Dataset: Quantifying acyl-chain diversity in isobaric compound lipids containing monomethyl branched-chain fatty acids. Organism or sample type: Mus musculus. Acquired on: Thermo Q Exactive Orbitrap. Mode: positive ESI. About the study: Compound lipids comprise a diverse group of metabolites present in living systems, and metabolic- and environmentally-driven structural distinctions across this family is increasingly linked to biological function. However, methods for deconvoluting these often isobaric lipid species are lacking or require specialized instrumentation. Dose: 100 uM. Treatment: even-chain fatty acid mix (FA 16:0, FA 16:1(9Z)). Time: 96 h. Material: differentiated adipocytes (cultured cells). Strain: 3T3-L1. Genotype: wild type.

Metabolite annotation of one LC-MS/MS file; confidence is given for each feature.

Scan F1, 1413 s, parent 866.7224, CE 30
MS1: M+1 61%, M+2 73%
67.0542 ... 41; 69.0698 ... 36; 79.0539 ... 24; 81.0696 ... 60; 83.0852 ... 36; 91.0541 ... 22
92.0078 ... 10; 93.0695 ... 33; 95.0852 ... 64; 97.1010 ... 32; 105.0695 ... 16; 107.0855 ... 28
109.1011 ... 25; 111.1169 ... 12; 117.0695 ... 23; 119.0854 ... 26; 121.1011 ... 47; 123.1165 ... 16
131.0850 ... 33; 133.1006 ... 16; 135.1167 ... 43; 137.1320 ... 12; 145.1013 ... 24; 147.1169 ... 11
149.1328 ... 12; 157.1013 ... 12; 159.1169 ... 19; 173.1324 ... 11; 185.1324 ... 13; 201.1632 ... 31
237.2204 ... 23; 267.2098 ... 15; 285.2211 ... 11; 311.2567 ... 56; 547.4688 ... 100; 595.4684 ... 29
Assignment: [M+NH4]+ of TG 52:7, C55H92O6 (rule-based lipid annotation).
Peak formulas, by exact mass: 67.0542: C5H7+; 69.0698: C5H9+; 79.0539: C6H7+; 81.0696: C6H9+; 83.0852: C6H11+; 91.0541: C7H7+; 93.0695: C7H9+; 95.0852: C7H11+; 97.1010: C7H13+; 105.0695: C8H9+; 107.0855: C8H11+; 109.1011: C8H13+; 111.1169: C8H15+; 117.0695: C9H9+; 119.0854: C9H11+; 121.1011: C9H13+; 123.1165: C9H15+; 131.0850: C10H11+; 133.1006: C10H13+; 135.1167: C10H15+; 137.1320: C10H17+; 145.1013: C11H13+; 147.1169: C11H15+; 149.1328: C11H17+; 157.1013: C12H13+; 159.1169: C12H15+; 173.1324: C13H17+; 185.1324: C14H17+; 201.1632: C15H21+; 237.2204: C16H29O+; 267.2098: C20H27+; 285.2211: C20H29O+; 311.2567: C19H35O3+; 547.4688: C35H63O4+; 595.4684: C39H63O4+

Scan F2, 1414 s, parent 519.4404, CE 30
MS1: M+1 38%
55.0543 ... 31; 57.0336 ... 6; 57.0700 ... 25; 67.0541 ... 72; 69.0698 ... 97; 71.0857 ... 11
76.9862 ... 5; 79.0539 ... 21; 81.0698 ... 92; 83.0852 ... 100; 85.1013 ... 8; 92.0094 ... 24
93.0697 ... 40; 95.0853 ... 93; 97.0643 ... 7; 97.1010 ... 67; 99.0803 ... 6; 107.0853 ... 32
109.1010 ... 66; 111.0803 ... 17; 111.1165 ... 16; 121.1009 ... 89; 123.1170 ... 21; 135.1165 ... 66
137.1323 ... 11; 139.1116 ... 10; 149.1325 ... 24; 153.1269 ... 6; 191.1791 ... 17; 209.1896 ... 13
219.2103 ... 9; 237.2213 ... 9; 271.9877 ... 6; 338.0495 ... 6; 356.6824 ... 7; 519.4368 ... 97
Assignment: Composition C33H59O4+; not identified further. Possibly formed in the source.
Peak formulas, by exact mass: 55.0543: C4H7+; 57.0336: C3H5O+; 57.0700: C4H9+; 67.0541: C5H7+; 69.0698: C5H9+; 71.0857: C5H11+; 76.9862: CHO4+; 79.0539: C6H7+; 81.0698: C6H9+; 83.0852: C6H11+; 85.1013: C6H13+; 93.0697: C7H9+; 95.0853: C7H11+; 97.0643: C6H9O+; 97.1010: C7H13+; 99.0803: C6H11O+; 107.0853: C8H11+; 109.1010: C8H13+; 111.0803: C7H11O+; 111.1165: C8H15+; 121.1009: C9H13+; 123.1170: C9H15+; 135.1165: C10H15+; 137.1323: C10H17+; 139.1116: C9H15O+; 149.1325: C11H17+; 153.1269: C10H17O+; 191.1791: C14H23+; 209.1896: C14H25O+; 219.2103: C16H27+; 237.2213: C16H29O+; 519.4368: C33H59O4+ precursor

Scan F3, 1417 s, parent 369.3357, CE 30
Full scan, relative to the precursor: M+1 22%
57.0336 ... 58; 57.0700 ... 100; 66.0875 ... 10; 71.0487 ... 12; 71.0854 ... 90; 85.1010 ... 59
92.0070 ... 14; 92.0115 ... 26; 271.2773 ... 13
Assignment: Composition C23H45O3+; not identified further.
Peak formulas, by exact mass: 57.0336: C3H5O+; 57.0700: C4H9+; 71.0487: C4H7O+; 71.0854: C5H11+; 85.1010: C6H13+

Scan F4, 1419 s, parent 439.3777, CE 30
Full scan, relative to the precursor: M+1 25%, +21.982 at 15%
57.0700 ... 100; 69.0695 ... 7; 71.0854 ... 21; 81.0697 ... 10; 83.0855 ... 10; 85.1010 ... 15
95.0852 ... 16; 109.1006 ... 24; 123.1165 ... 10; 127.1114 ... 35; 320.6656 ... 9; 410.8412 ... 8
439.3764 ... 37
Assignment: Composition C27H51O4+; not identified further.
Peak formulas, by exact mass: 57.0700: C4H9+; 69.0695: C5H9+; 71.0854: C5H11+; 81.0697: C6H9+; 83.0855: C6H11+; 85.1010: C6H13+; 95.0852: C7H11+; 109.1006: C8H13+; 123.1165: C9H15+; 127.1114: C8H15O+; 439.3764: C27H51O4+ precursor

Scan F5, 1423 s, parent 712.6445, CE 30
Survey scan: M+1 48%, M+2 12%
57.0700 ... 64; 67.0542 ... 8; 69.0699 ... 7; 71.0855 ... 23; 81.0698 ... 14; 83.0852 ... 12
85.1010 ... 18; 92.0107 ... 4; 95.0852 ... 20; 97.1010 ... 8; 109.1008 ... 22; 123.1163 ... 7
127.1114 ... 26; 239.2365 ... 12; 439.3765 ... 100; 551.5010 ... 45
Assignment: [M+NH4]+ of TG 40:0, C43H82O6 (rule-based lipid annotation). Sum composition; the individual chains are not resolved.
Peak formulas, by exact mass: 57.0700: C4H9+; 67.0542: C5H7+; 69.0699: C5H9+; 71.0855: C5H11+; 81.0698: C6H9+; 83.0852: C6H11+; 85.1010: C6H13+; 95.0852: C7H11+; 97.1010: C7H13+; 109.1008: C8H13+; 123.1163: C9H15+; 127.1114: C8H15O+; 239.2365: C16H31O+; 439.3765: C27H51O4+; 551.5010: C35H67O4+

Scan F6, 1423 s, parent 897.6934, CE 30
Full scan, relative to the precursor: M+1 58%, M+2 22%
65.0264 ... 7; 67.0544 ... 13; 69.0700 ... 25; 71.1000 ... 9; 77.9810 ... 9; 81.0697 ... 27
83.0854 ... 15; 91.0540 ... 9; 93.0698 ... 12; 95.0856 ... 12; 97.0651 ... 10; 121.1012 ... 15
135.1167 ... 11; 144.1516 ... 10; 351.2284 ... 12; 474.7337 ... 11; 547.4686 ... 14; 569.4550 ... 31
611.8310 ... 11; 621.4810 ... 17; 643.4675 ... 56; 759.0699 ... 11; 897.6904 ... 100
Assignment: Ion C57H94NaO6+, likely [M+Na]+ of C57H94O6; structure open.
Peak formulas, by exact mass: 67.0544: C5H7+; 69.0700: C5H9+; 81.0697: C6H9+; 83.0854: C6H11+; 91.0540: C7H7+; 93.0698: C7H9+; 95.0856: C7H11+; 97.0651: C6H9O+; 121.1012: C9H13+; 135.1167: C10H15+; 351.2284: C22H32NaO2+; 547.4686: C33H64NaO4+; 569.4550: C37H61O4+; 643.4675: C41H64NaO4+; 897.6904: C57H94NaO6+ precursor

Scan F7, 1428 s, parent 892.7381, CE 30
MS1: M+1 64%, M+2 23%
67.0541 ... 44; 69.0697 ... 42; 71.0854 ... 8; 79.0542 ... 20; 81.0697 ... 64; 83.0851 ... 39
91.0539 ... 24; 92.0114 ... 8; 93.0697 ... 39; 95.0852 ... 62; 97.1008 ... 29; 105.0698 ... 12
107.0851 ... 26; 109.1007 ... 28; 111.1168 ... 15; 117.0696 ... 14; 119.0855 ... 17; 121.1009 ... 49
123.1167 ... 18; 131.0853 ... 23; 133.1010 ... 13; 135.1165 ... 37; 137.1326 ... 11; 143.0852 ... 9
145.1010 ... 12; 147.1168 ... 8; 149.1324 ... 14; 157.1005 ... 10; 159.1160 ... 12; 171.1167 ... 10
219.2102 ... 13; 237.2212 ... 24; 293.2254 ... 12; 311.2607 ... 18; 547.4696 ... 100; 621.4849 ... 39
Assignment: [M+NH4]+ of TG 54:8, C57H94O6 (rule-based lipid annotation).
Peak formulas, by exact mass: 67.0541: C5H7+; 69.0697: C5H9+; 71.0854: C5H11+; 79.0542: C6H7+; 81.0697: C6H9+; 83.0851: C6H11+; 91.0539: C7H7+; 93.0697: C7H9+; 95.0852: C7H11+; 97.1008: C7H13+; 105.0698: C8H9+; 107.0851: C8H11+; 109.1007: C8H13+; 111.1168: C8H15+; 117.0696: C9H9+; 119.0855: C9H11+; 121.1009: C9H13+; 123.1167: C9H15+; 131.0853: C10H11+; 133.1010: C10H13+; 135.1165: C10H15+; 137.1326: C10H17+; 143.0852: C11H11+; 145.1010: C11H13+; 147.1168: C11H15+; 149.1324: C11H17+; 157.1005: C12H13+; 159.1160: C12H15+; 171.1167: C13H15+; 219.2102: C16H27+; 237.2212: C16H29O+; 293.2254: C22H29+; 311.2607: C22H33N+•; 547.4696: C35H63O4+; 621.4849: C41H65O4+

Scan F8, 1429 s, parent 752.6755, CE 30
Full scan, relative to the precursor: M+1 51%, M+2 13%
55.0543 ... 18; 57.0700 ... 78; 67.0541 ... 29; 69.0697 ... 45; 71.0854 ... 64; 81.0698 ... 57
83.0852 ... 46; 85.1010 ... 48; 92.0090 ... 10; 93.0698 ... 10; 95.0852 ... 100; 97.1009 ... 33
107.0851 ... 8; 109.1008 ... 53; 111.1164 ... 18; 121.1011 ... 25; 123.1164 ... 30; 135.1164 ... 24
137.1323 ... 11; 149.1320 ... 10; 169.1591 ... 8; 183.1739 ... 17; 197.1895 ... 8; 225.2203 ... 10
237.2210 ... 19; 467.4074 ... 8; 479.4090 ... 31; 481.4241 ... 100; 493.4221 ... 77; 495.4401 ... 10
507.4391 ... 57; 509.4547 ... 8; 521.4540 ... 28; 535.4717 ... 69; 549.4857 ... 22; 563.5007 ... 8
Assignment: triacylglycerol; TG 43:1; C46H86O6; [M+NH4]+.
Peak formulas, by exact mass: 55.0543: C4H7+; 57.0700: C4H9+; 67.0541: C5H7+; 69.0697: C5H9+; 71.0854: C5H11+; 81.0698: C6H9+; 83.0852: C6H11+; 85.1010: C6H13+; 93.0698: C7H9+; 95.0852: C7H11+; 97.1009: C7H13+; 107.0851: C8H11+; 109.1008: C8H13+; 111.1164: C8H15+; 121.1011: C9H13+; 123.1164: C9H15+; 135.1164: C10H15+; 137.1323: C10H17+; 149.1320: C11H17+; 169.1591: C11H21O+; 183.1739: C12H23O+; 197.1895: C13H25O+; 225.2203: C15H29O+; 237.2210: C16H29O+; 467.4074: C29H55O4+; 479.4090: C30H55O4+; 481.4241: C30H57O4+; 493.4221: C31H57O4+; 495.4401: C31H59O4+; 507.4391: C32H59O4+; 509.4547: C32H61O4+; 521.4540: C33H61O4+; 535.4717: C34H63O4+; 549.4857: C35H65O4+; 563.5007: C36H67O4+
